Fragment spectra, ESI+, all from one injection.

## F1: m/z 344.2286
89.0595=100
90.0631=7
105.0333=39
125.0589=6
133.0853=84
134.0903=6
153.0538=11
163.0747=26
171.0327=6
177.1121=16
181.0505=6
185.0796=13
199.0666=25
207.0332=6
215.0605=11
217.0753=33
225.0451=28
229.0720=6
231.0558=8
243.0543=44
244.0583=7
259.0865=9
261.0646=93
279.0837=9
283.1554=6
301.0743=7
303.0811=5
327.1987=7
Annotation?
Composition C14H34NO8+; not identified further. Confidence 0.99. It comes off at 2.6 min.
Fragment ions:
89.0595 C4H9O2+
105.0333 C7H5O+
125.0589 C7H9O2+
133.0853 C6H13O3+
153.0538 C8H9O3+ (C6H25NO5 lost)
163.0747 C10H11O2+ (C4H23NO6 lost)
177.1121 C8H17O4+ (C6H17NO4 lost)
185.0796 C9H13O4+ (C5H21NO4 lost)
327.1987 C14H31O8+ (NH3 lost)

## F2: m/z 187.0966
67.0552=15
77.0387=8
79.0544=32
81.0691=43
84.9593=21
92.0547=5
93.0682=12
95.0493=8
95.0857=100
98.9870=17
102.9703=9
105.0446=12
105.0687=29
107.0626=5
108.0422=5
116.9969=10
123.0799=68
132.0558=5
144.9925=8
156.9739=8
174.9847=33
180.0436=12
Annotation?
C9H15O4+; most likely C9H14O4 as [M+H]+. No structure assigned. Confidence 0.95. It comes off at 2.6 min.
Fragment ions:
67.0552 C5H7+ (C4H8O4 lost)
77.0387 C6H5+ (C3H10O4 lost)
79.0544 C6H7+ (C3H8O4 lost)
81.0691 C6H9+ (C3H6O4 lost)
93.0682 C7H9+ (C2H6O4 lost)
95.0493 C6H7O+ (C3H8O3 lost)
95.0857 C7H11+ (C2H4O4 lost)
105.0687 C8H9+ (CH6O4 lost)
123.0799 C8H11O+ (CH2O2 + H2O lost)

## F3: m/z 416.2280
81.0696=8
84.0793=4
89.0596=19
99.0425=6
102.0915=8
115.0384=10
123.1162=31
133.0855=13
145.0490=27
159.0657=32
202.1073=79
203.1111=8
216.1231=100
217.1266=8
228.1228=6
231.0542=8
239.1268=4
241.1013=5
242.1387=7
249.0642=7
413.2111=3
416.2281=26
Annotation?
C20H34NO8+; most likely C20H33NO8 as [M+H]+. No structure assigned. Confidence 0.95. It comes off at 2.9 min.
Chance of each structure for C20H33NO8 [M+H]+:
COC(=O)CCC(=O)OCCN1C(C)(C)CC(OC(=O)CCC(=O)O)CC1(C)C (in silico) (0.17)
none of these (0.83)
Fragment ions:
81.0696 C6H9+
84.0793 C5H10N+
89.0596 C4H9O2+
99.0425 C5H7O2+
102.0915 C5H12NO+
115.0384 C5H7O3+
123.1162 C9H15+
133.0855 C6H13O3+
145.0490 C6H9O4+
159.0657 C7H11O4+
202.1073 C9H16NO4+
216.1231 C10H18NO4+
228.1228 C11H18NO4+ (C9H16O4 lost)
242.1387 C12H20NO4+ (C8H14O4 lost)
416.2281 precursor

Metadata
Sample origin: Homo sapiens
Acquired on: impact
Preparation in this study: C18 reversed-phase UHPLC on a Bruker Maxis Impact, positive polarity LC-MS/MS. Solvent blanks, standard mixes and swab blanks run alongside samples.
Method: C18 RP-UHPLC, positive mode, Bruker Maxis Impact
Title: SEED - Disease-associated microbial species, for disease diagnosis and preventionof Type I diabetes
